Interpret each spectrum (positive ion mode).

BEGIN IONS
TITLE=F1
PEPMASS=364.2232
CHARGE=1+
86.097 617 C5H12N+
120.081 838 C8H10N+
121.065 34
157.134 659 C8H17N2O+
163.076 45 C10H11O2+
180.102 999 C10H14NO2+ (loss of C9H16N2O2)
185.129 139 C9H17N2O2+ (loss of C10H13NO2)
END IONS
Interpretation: C19H30N3O4+; most likely C19H29N3O4 as [M+H]+. No structure assigned. (p = 1.00). RT 5.3 min.
Ranked candidates for C19H29N3O4 [M+H]+: COC(=O)C(Cc1ccccc1)NC(=O)C(C)NC(=O)C(N)CC(C)C (in silico) (0.14); COC(=O)C(Cc1ccccc1)NC(=O)C(CC(C)C)NC(=O)C(C)N (in silico) (0.04); other (0.82)

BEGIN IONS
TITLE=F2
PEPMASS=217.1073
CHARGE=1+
97.065 468 C6H9O+ (loss of C4H8O4)
111.044 220 C6H7O2+ (loss of C4H10O3)
125.060 999 C7H9O2+ (loss of C3H8O3)
143.070 80 C7H11O3+ (loss of C3H6O2)
153.055 751 C8H9O3+ (loss of C2H8O2)
157.086 180 C8H13O3+ (loss of C2H4O2)
185.081 80 C9H13O4+ (loss of CH4O)
END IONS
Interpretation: C10H17O5+; most likely C10H16O5 as [M+H]+. No structure assigned. (p = 0.99). RT 5.3 min.
Ranked candidates for C10H16O5 [M+H]+: dimethyl 4-oxooctanedioate, COC(=O)CCCC(=O)CCC(=O)OC (0.06); dimethyl 3-acetylhexanedioate, COC(=O)CCC(CC(=O)OC)C(C)=O (0.04); other (0.90)

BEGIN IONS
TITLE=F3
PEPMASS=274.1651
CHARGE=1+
97.065 66 C6H9O+ (loss of C7H15NO4)
99.044 86 C5H7O2+ (loss of C8H17NO3)
105.070 59 C8H9+ (loss of C5H15NO5)
109.065 65 C7H9O+ (loss of C6H15NO4)
111.044 93 C6H7O2+ (loss of C7H17NO3)
111.081 76 C7H11O+ (loss of C6H13NO4)
113.060 129 C6H9O2+ (loss of C7H15NO3)
119.086 192 C9H11+ (loss of C4H13NO5)
129.070 89 C10H9+ (loss of C3H15NO5)
133.065 81 C9H9O+ (loss of C4H15NO4)
133.101 158
135.044 97 C8H7O2+ (loss of C5H17NO3)
137.060 78 C8H9O2+ (loss of C5H15NO3)
143.086 93 C11H11+ (loss of C2H13NO5)
147.081 432 C10H11O+ (loss of C3H13NO4)
151.076 161
161.096 347 C11H13O+ (loss of C2H11NO4)
165.055 152
165.091 66 C10H13O2+ (loss of C3H11NO3)
169.086 101 C9H13O3+ (loss of C4H11NO2)
179.107 359 C11H15O2+ (loss of C2H9NO3)
183.066 69
189.091 320 C12H13O2+ (loss of CH11NO3)
193.123 308 C12H17O2+ (loss of CH7NO3)
196.105 153
197.081 57 C10H13O4+ (loss of C3H11NO)
203.107 55 C13H15O2+ (loss of H9NO3)
207.102 999 C12H15O3+ (loss of CH9NO2)
210.121 59
211.061 110
211.133 70 C12H19O3+ (loss of CH5NO2)
221.118 352 C13H17O3+ (loss of 2 H2O + NH3)
224.100 60
225.113 994 C12H17O4+ (loss of CH7NO)
239.128 215 C13H19O4+ (loss of H2O + NH3)
257.139 254 C13H21O5+ (loss of NH3)
END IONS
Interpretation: Composition C13H24NO5+; not identified further. (p = 1.00). RT 5.3 min.

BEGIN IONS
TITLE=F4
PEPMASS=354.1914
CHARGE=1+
80.050 204 C5H6N+
88.039 406 C3H6NO2+
94.065 38 C6H8N+
95.086 318 C7H11+
102.055 69 C4H8NO2+
119.086 73 C9H11+
133.101 54
140.071 112 C7H10NO2+
145.101 51 C11H13+
146.097 49 C10H12N+
147.080 37 C10H11O+
147.117 38 C11H15+
152.071 38 C8H10NO2+
155.107 83 C9H15O2+ (loss of C9H13NO4)
157.101 72 C12H13+ (loss of C6H15NO6)
161.096 88 C11H13O+ (loss of C7H15NO5)
166.086 123 C9H12NO2+ (loss of C9H16O4)
173.096 55 C12H13O+ (loss of C6H15NO5)
174.128 51 C12H16N+ (loss of C6H12O6)
175.112 157 C12H15O+ (loss of C6H13NO5)
177.091 46 C11H13O2+ (loss of C7H15NO4)
185.096 44 C13H13O+ (loss of C5H15NO5)
202.123 237 C13H16NO+ (loss of C5H12O5)
203.107 152 C13H15O2+ (loss of C5H13NO4)
205.123 96 C13H17O2+ (loss of C5H11NO4)
206.118 51 C12H16NO2+ (loss of C6H12O4)
207.138 71 C13H19O2+ (loss of C5H9NO4)
217.122 41 C14H17O2+ (loss of C4H11NO4)
230.118 108
233.117 44 C14H17O3+ (loss of C4H11NO3)
234.149 181 C14H20NO2+ (loss of C4H8O4)
235.133 51 C14H19O3+ (loss of C4H9NO3)
262.144 219 C15H20NO3+ (loss of C3H8O3)
294.170 778 C16H24NO4+ (loss of C2H4O2)
322.165 77 C17H24NO5+ (loss of CH4O)
354.192 999 C18H28NO6+ (precursor)
END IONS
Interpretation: C18H28NO6+; most likely C18H27NO6 as [M+H]+. No structure assigned. (p = 0.97). RT 5.3 min.
Ranked candidates for C18H27NO6 [M+H]+: COC(=O)CC1C(C(C)=CC=CC(C)C(=O)OC)CNC1C(=O)OC (in silico) (0.14); other (0.86)

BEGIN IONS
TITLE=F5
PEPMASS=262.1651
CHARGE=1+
88.076 116
99.081 82 C6H11O+ (loss of C6H13NO4)
102.091 81
107.049 64 C7H7O+ (loss of C5H17NO4)
107.086 91 C8H11+ (loss of C4H13NO5)
111.044 161 C6H7O2+ (loss of C6H17NO3)
111.081 241 C7H11O+ (loss of C5H13NO4)
113.060 418 C6H9O2+ (loss of C6H15NO3)
121.101 92
125.060 93 C7H9O2+ (loss of C5H15NO3)
125.096 233 C8H13O+ (loss of C4H11NO4)
135.044 80 C8H7O2+ (loss of C4H17NO3)
135.081 65 C9H11O+ (loss of C3H13NO4)
135.117 84 C10H15+ (loss of C2H9NO5)
149.096 67 C10H13O+ (loss of C2H11NO4)
153.055 194
153.091 999 C9H13O2+ (loss of C3H11NO3)
167.071 186 C9H11O3+ (loss of C3H13NO2)
167.107 94 C10H15O2+ (loss of C2H9NO3)
169.086 63 C9H13O3+ (loss of C3H11NO2)
169.123 99 C10H17O2+ (loss of C2H7NO3)
171.102 333 C9H15O3+ (loss of C3H9NO2)
177.092 107 C11H13O2+ (loss of CH11NO3)
181.050 183
181.122 205 C11H17O2+ (loss of CH7NO3)
185.081 129 C9H13O4+ (loss of C3H11NO)
195.065 87
195.101 176 C11H15O3+ (loss of CH9NO2)
200.201 579
209.117 253 C12H17O3+ (loss of 2 H2O + NH3)
209.153 89
213.076 162
213.111 118 C11H17O4+ (loss of CH7NO)
227.092 64
227.128 123 C12H19O4+ (loss of H2O + NH3)
245.102 65
END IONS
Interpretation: C12H24NO5+; most likely C12H20O5 as [M+NH4]+. No structure assigned. (p = 0.95). RT 5.3 min.

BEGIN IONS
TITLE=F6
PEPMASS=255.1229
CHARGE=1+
91.054 47 C7H7+ (loss of C6H12O5)
93.070 68 C7H9+ (loss of C6H10O5)
95.049 47 C6H7O+ (loss of C7H12O4)
107.049 37
107.086 56 C8H11+ (loss of C5H8O5)
113.060 33
117.070 286 C9H9+ (loss of C4H10O5)
119.086 56 C9H11+ (loss of C4H8O5)
121.065 133 C8H9O+ (loss of C5H10O4)
121.101 31
123.044 47 C7H7O2+ (loss of C6H12O3)
131.086 118 C10H11+ (loss of C3H8O5)
133.101 30
135.081 387 C9H11O+ (loss of C4H8O4)
139.075 33
145.065 32
149.060 69 C9H9O2+ (loss of C4H10O3)
149.096 384 C10H13O+ (loss of C3H6O4)
159.081 127 C11H11O+ (loss of C2H8O4)
163.076 329 C10H11O2+ (loss of C3H8O3)
167.107 41 C10H15O2+ (loss of C3H4O3)
177.091 650 C11H13O2+ (loss of C2H6O3)
181.086 365 C10H13O3+ (loss of C3H6O2)
183.065 61 C9H11O4+ (loss of C4H8O)
187.076 53 C12H11O2+ (loss of CH8O3)
195.102 999 C11H15O3+ (loss of C2H4O2)
205.086 352 C12H13O3+ (loss of CH6O2)
209.117 328 C12H17O3+ (loss of CH2O2)
219.102 31
223.097 351 C12H15O4+ (loss of CH4O)
237.112 205 C13H17O4+ (loss of H2O)
255.122 41 C13H19O5+ (precursor)
END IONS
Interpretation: Composition C13H19O5+; not identified further. (p = 1.00). RT 5.3 min.

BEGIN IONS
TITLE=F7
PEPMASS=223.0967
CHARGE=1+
79.055 118 C6H7+ (loss of C6H8O4)
91.054 118 C7H7+ (loss of C5H8O4)
93.070 168 C7H9+ (loss of C5H6O4)
105.070 140 C8H9+ (loss of C4H6O4)
107.049 97 C7H7O+ (loss of C5H8O3)
107.086 213 C8H11+ (loss of C4H4O4)
117.070 374 C9H9+ (loss of C3H6O4)
119.086 142 C9H11+ (loss of C3H4O4)
121.065 148 C8H9O+ (loss of C4H6O3)
121.101 230
123.081 58
131.086 999 C10H11+ (loss of C2H4O4)
135.081 133 C9H11O+ (loss of C3H4O3)
135.117 78 C10H15+ (loss of C2O4)
145.065 65 C10H9O+ (loss of C2H6O3)
145.101 632 C11H13+ (loss of CH2O4)
147.081 56 C10H11O+ (loss of C2H4O3)
149.060 112 C9H9O2+ (loss of C3H6O2)
149.096 618 C10H13O+ (loss of C2H2O3)
159.081 307 C11H11O+ (loss of CH2O2 + H2O)
159.117 58
161.096 80 C11H13O+ (loss of CH2O3)
163.076 287 C10H11O2+ (loss of C2H4O2)
163.112 368
165.091 76 C10H13O2+ (loss of C2H2O2)
167.070 170 C9H11O3+ (loss of C3H4O)
177.091 523 C11H13O2+ (loss of CH2O2)
177.126 51
181.086 75 C10H13O3+ (loss of C2H2O)
181.122 55
187.075 57 C12H11O2+ (loss of 2 H2O)
191.070 79 C11H11O3+ (loss of CH4O)
191.107 195
205.086 258 C12H13O3+ (loss of H2O)
205.123 295
223.098 149 C12H15O4+ (precursor)
END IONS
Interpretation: Composition C12H15O4+; not identified further. May be an in-source fragment. (p = 1.00) Co-elutes with F6, which gives this ion as a fragment: possibly formed in the source. RT 5.3 min.

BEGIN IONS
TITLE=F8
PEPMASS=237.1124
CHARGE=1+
81.034 123 C5H5O+ (loss of C8H12O3)
91.054 121 C7H7+ (loss of C6H10O4)
93.070 131 C7H9+ (loss of C6H8O4)
105.070 153 C8H9+ (loss of C5H8O4)
107.086 174 C8H11+ (loss of C5H6O4)
109.065 111 C7H9O+ (loss of C6H8O3)
117.070 308 C9H9+ (loss of C4H8O4)
119.086 206 C9H11+ (loss of C4H6O4)
121.065 222 C8H9O+ (loss of C5H8O3)
121.102 123
131.086 327 C10H11+ (loss of C3H6O4)
133.065 129 C9H9O+ (loss of C4H8O3)
133.102 151
135.081 407 C9H11O+ (loss of C4H6O3)
137.096 197 C9H13O+ (loss of C4H4O3)
145.065 236 C10H9O+ (loss of C3H8O3)
149.060 123 C9H9O2+ (loss of C4H8O2)
149.096 380 C10H13O+ (loss of C3H4O3)
159.081 537 C11H11O+ (loss of C2H6O3)
159.117 182 C12H15+ (loss of CH2O4)
161.060 127 C10H9O2+ (loss of C3H8O2)
161.097 150 C11H13O+ (loss of C2H4O3)
163.076 474 C10H11O2+ (loss of C3H6O2)
163.112 113 C11H15O+ (loss of C2H2O3)
167.071 154 C9H11O3+ (loss of C4H6O)
177.055 239 C10H9O3+ (loss of C3H8O)
177.091 902 C11H13O2+ (loss of C2H4O2)
177.127 226
179.107 122 C11H15O2+ (loss of C2H2O2)
187.076 274 C12H11O2+ (loss of CH6O2)
191.107 177 C12H15O2+ (loss of CH2O2)
195.102 204 C11H15O3+ (loss of C2H2O)
205.086 999 C12H13O3+ (loss of CH4O)
219.102 199 C13H15O3+ (loss of H2O)
219.138 145
237.112 611 C13H17O4+ (precursor)
END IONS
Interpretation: Composition C13H17O4+; not identified further. (p = 1.00). RT 5.3 min.

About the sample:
Organism or sample type: Pseudo-nitzschia cuspidata
Instrument: Q Exactive
Study design: Cultures of the diatom Pseudo-nitzschia cuspidata treated with jasmonic acid were analysed by LC-MS on a Q Exactive, alongside domoic acid and related standards, blanks and QC runs.
Method: Q Exactive
Treatment: jasmonic acid
Title: 220420 PcuspJA EnvMetabOrbi
Tags: Ocean
Repository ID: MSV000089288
